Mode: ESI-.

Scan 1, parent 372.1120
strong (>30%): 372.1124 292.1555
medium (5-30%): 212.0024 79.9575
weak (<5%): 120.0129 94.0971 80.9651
Likely formula C16H23NO7S ([M-H]-, ion C16H22NO7S-). (p = 0.84).
Peaks:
  212.0024 = C8H6NO4S-
  292.1555 = C16H22NO4-
  372.1124 = C16H22NO7S- (precursor)
